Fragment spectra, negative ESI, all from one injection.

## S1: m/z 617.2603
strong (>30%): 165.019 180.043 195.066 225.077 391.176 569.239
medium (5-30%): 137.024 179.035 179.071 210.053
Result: Composition C32H41O12-; not identified further. CE 27.5.
Fragment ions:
- 137.024 C7H5O3-
- 165.019 C8H5O4-
- 179.035 C9H7O4-
- 179.071 C10H11O3-
- 180.043 C9H8O4-•
- 195.066 C10H11O4-
- 210.053 C10H10O5-•
- 225.077 C11H13O5-
- 391.176 C21H27O7-
- 569.239 C31H37O10- (loss of CH4O2)

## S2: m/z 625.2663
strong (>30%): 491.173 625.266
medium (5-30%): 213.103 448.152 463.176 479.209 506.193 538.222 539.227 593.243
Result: Likely formula C35H38N4O7 ([M-H]-, ion C35H37N4O7-). CE 27.5.
Fragment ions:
- 213.103 C13H13N2O-
- 448.152 C24H22N3O6-
- 463.176 C27H27O7-
- 479.209 C29H27N4O3-
- 491.173 C29H23N4O4-
- 506.193 C27H28N3O7-
- 538.222 C31H30N4O5-•
- 625.266 C35H37N4O7- precursor

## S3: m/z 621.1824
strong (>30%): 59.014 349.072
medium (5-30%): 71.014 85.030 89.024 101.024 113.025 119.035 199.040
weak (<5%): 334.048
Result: Composition C29H33O15-; not identified further. CE 27.5.
Fragment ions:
- 59.014 C2H3O2-
- 71.014 C3H3O2-
- 85.030 C4H5O2-
- 89.024 C3H5O3-
- 101.024 C4H5O3-
- 113.025 C5H5O3-
- 119.035 C4H7O4-
- 199.040 C12H7O3-
- 349.072 C20H13O6-

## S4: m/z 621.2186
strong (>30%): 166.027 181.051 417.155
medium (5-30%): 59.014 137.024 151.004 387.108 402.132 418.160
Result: Likely formula C30H38O14 ([M-H]-, ion C30H37O14-). Class: Lignan glycosides. CE 27.5.
Fragment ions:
- 59.014 C2H3O2-
- 137.024 C7H5O3-
- 166.027 C8H6O4-•
- 181.051 C9H9O4-
- 387.108 C20H19O8-
- 417.155 C22H25O8-
Ranked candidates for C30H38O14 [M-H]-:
- 0.26 COc1cc(C2OCC3C(c4cc(OC)c(OC5OC(COC(C)=O)C(O)C(O)C5O)c(OC)c4)OCC23)cc(OC)c1O
- 0.74 not listed

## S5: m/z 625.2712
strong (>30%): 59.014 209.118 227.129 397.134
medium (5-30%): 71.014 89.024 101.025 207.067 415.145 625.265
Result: Composition C27H45O16-; not identified further. CE 27.5.
Fragment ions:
- 59.014 C2H3O2-
- 71.014 C3H3O2-
- 89.024 C3H5O3-
- 101.025 C4H5O3-
- 207.067 C11H11O4-
- 209.118 C12H17O3-
- 227.129 C12H19O4-
- 397.134 C15H25O12-
- 625.265 C27H45O16- precursor

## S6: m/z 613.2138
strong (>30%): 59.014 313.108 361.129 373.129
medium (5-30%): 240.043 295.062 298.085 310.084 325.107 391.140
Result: No annotation. CE 27.5.

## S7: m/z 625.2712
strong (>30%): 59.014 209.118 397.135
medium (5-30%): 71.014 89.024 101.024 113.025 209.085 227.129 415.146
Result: Composition C27H45O16-; not identified further. CE 27.5.
Fragment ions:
- 59.014 C2H3O2-
- 71.014 C3H3O2-
- 89.024 C3H5O3-
- 101.024 C4H5O3-
- 113.025 C5H5O3-
- 209.118 C12H17O3-
- 227.129 C12H19O4-
- 397.135 C15H25O12-
- 415.146 C15H27O13-

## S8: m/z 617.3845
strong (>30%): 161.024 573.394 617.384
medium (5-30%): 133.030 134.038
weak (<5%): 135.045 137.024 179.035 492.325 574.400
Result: Likely formula C39H54O6 ([M-H]-, ion C39H53O6-). Class: Prenol lipids. CE 27.5.
Fragment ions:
- 133.030 C8H5O2-
- 134.038 C8H6O2-•
- 135.045 C8H7O2-
- 137.024 C7H5O3-
- 161.024 C9H5O3-
- 179.035 C9H7O4-
- 573.394 C38H53O4- (loss of CO2)
- 617.384 C39H53O6- precursor
Ranked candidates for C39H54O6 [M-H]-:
- 0.13 3-O-Caffeoyloleanolic acid, CC1(C)CCC2(C(=O)O)CCC3(C)C(=CCC4C5(C)CCC(OC(=O)C=Cc6ccc(O)c(O)c6)C(C)(C)C5CCC43C)C2C1
- 0.07 3beta-O-cis-caffeoylbetulinic acid, C=C(C)C1CCC2(C(=O)O)CCC3(C)C(CCC4C5(C)CCC(OC(=O)C=Cc6ccc(O)c(O)c6)C(C)(C)C5CCC43C)C12
- 0.05 C=C(C)C1CCC2(C)CCC3(C)C(CCC4(O)C5(C)CCC(OC(=O)C=Cc6ccc(O)c(O)c6)C(C)(C)C5CC(=O)C34C)C12
- 0.75 not listed

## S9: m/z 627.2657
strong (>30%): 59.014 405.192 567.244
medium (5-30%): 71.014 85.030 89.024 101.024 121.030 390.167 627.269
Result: Composition C30H43O14-; not identified further. CE 27.5.
Fragment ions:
- 59.014 C2H3O2-
- 71.014 C3H3O2-
- 85.030 C4H5O2-
- 89.024 C3H5O3-
- 101.024 C4H5O3-
- 121.030 C7H5O2-
- 405.192 C22H29O7-
- 567.244 C28H39O12- (loss of C2H4O2)
- 627.269 C30H43O14- precursor

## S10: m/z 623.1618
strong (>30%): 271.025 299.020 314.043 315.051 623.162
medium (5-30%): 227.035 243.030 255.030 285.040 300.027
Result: [M-H]- of isorhamnetin-3-O-rutinoside (C28H32O16); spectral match. COc1cc(-c2oc3cc(O)cc(O)c3c(=O)c2OC2OC(COC3OC(C)C(O)C(O)C3O)C(O)C(O)C2O)ccc1O The isomer COc1cc(-c2oc3cc(O)cc(O)c3c(=O)c2OCC2OC(OC3OC(C)C(O)C(O)C3O)C(O)C(O)C2O)ccc1O fits about as well. CE 27.5.
Fragment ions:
- 227.035 C13H7O4-
- 243.030 C13H7O5-
- 285.040 C15H9O6-
- 300.027 C15H8O7-•
- 314.043 C16H10O7-•
- 315.051 C16H11O7-
- 623.162 C28H31O16- precursor

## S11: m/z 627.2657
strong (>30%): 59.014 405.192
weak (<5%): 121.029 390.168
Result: Composition C30H43O14-; not identified further. CE 27.5.
Fragment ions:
- 59.014 C2H3O2-
- 405.192 C22H29O7-

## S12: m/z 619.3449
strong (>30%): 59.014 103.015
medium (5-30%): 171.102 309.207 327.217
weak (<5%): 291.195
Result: Unknown. CE 27.5.

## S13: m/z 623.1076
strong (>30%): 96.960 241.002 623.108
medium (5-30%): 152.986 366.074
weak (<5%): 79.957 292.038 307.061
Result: Level 4: C27H28O15S | [M-H]-. CE 27.5.
Fragment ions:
- 96.960 HO4S-
- 152.986 C3H5O5S-
- 241.002 C6H9O8S-
- 623.108 C27H27O15S- precursor

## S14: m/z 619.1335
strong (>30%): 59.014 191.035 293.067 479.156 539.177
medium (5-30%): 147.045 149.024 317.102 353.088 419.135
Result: Tentative composition C25H31O16S-. CE 27.5.
Fragment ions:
- 59.014 C2H3O2-
- 147.045 C9H7O2-
- 149.024 C8H5O3-
- 191.035 C10H7O4-
- 293.067 C14H13O7-
- 317.102 C17H17O6-
- 353.088 C16H17O9-
- 419.135 C21H23O9-
- 479.156 C23H27O11-
- 539.177 C25H31O13- (loss of SO3)

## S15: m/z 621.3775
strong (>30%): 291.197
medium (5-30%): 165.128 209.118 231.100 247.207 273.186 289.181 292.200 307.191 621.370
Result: Not annotated. CE 27.5.

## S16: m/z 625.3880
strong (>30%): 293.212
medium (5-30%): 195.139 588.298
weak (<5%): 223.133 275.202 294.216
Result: No annotation. CE 27.5.

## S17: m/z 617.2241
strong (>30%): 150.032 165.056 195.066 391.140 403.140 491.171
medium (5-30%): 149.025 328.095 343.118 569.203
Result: Likely formula C31H38O13 ([M-H]-, ion C31H37O13-). CE 27.5.
Fragment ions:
- 149.025 C8H5O3-
- 150.032 C8H6O3-•
- 165.056 C9H9O3-
- 195.066 C10H11O4-
- 328.095 C18H16O6-•
- 343.118 C19H19O6-
- 391.140 C20H23O8-
- 403.140 C21H23O8-
- 491.171 C28H27O8-
- 569.203 C30H33O11- (loss of CH4O2)
Ranked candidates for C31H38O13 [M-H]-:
- 0.49 COc1cc(C(O)C(CO)Oc2c(OC)cc(C3Oc4c(OC)cc(C(O)C(O)CO)cc4C3CO)cc2OC)ccc1O
- 0.51 not listed

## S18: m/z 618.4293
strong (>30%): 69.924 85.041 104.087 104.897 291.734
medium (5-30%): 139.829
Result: No confident match or formula. CE 27.5.

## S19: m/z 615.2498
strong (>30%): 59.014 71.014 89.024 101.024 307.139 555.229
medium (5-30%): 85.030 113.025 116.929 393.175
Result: Likely formula C23H40O15 ([M+CH3COO]-, ion C25H43O17-). CE 27.5.
Fragment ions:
- 59.014 C2H3O2-
- 71.014 C3H3O2-
- 85.030 C4H5O2-
- 89.024 C3H5O3-
- 101.024 C4H5O3-
- 113.025 C5H5O3-
- 307.139 C13H23O8-
- 555.229 C23H39O15- (loss of C2H4O2)

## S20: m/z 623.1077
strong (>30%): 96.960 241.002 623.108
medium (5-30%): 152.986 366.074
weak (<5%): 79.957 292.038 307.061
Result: Formula only (level 4): C27H28O15S, [M-H]-. CE 27.5.
Fragment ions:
- 96.960 HO4S-
- 152.986 C3H5O5S-
- 241.002 C6H9O8S-
- 623.108 C27H27O15S- precursor

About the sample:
Study organism: Rostellularia procumbens
Acquired on: Q Exactive
Study: Reference metabolome of Rostellularia procumbens, several tissues, redundant spectra removed
